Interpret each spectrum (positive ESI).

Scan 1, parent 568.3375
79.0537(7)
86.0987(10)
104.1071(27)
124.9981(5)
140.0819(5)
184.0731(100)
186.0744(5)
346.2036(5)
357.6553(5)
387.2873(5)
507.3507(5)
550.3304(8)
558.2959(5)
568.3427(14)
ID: lysophosphatidylcholine; LPC 22:6; C30H50NO7P; [M+H]+. It comes off at 6.7 min.
Peaks: 79.0537 C6H7+ | 104.1071 C5H14NO+ | 184.0731 C5H15NO4P+ | 387.2873 C25H39O3+ | 550.3304 C30H49NO6P+ | 568.3427 C30H51NO7P+ precursor

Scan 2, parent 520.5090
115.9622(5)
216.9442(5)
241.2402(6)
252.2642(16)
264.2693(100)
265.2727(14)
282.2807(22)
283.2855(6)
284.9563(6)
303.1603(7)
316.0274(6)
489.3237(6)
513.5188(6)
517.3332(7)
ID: Level 3: Cer 18:1;O2/16:0 | C34H67NO3 | [M+H-H2O]+. Double-bond positions are not determined. It comes off at 12.7 min.
Peaks: 264.2693 C18H34N+ | 282.2807 C18H36NO+

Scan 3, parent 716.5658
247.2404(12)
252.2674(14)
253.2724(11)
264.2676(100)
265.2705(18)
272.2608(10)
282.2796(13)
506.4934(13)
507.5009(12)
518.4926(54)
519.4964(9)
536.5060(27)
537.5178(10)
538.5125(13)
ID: Likely formula C40H77NO9 ([M+H]+, ion C40H78NO9+). Likely class: Sphingolipids. It comes off at 10.7 min.
Peaks: 252.2674 C17H34N+ | 264.2676 C18H34N+ | 282.2796 C18H36NO+ | 506.4934 C33H64NO2+ | 518.4926 C34H64NO2+ | 536.5060 C34H66NO3+ | 538.5125 C38H66O+•

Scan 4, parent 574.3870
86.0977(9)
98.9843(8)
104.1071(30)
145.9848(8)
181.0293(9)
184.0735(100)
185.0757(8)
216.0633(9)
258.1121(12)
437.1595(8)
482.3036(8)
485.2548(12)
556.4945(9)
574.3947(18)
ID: Level 3: LPC 22:3 | C30H56NO7P | [M+H]+. It comes off at 7.4 min.
Peaks: 98.9843 H4O4P+ | 104.1071 C5H14NO+ | 184.0735 C5H15NO4P+ | 216.0633 C5H15NO6P+ | 258.1121 C15H16NO3+

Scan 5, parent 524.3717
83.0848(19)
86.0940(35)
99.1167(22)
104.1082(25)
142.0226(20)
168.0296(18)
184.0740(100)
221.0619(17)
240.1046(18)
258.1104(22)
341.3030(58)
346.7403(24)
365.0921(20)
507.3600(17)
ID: LPC 18:0, C26H54NO7P, [M+H]+; lysophosphatidylcholine by its class-specific fragments. The spectrum gives chain length, not branching or attachment site. It comes off at 8.1 min.
Peaks: 83.0848 C6H11+ | 99.1167 C7H15+ | 168.0296 C7H6NO4+ | 184.0740 C5H15NO4P+ | 258.1104 C8H21NO6P+ | 341.3030 C21H41O3+

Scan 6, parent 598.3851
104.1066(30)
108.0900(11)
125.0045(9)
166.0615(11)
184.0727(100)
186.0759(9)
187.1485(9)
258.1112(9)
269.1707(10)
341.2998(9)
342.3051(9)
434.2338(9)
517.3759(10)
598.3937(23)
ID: lysophosphatidylcholine; LPC 24:5; C32H56NO7P; [M+H]+. It comes off at 7.2 min.
Peaks: 104.1066 C5H14NO+ | 166.0615 C9H10O3+• | 184.0727 C5H15NO4P+ | 187.1485 C14H19+ | 598.3937 C32H57NO7P+ precursor

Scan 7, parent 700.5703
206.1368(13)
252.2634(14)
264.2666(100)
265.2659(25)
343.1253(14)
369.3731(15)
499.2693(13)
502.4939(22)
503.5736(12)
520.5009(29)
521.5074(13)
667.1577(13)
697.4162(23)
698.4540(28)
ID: HexCer 18:1;O2/16:0, C40H77NO8, [M+H]+; hexosylceramide by its class-specific fragments. Double-bond positions are not determined. It comes off at 11.0 min.
Peaks: 369.3731 C24H49O2+ | 520.5009 C38H64+• | 521.5074 C38H65+

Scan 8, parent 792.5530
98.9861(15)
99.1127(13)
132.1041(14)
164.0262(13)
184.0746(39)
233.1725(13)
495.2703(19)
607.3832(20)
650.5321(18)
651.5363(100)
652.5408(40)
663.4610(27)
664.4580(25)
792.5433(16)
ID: Ion formula C45H79NO8P+; adduct and structure open. Likely class: Glycerophospholipids. It comes off at 9.9 min.
Peaks: 184.0746 C12H10NO+ | 651.5363 C43H71O4+ | 664.4580 C42H65O4P+•

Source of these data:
Organism: Mus musculus
MS platform: maXis
This injection: extract: ethanol-water (9:1); health: healthy; method: extraction ethanol-water (9:1); C18 positive ESI; sex: female; genotype: specific pathogen free
Study: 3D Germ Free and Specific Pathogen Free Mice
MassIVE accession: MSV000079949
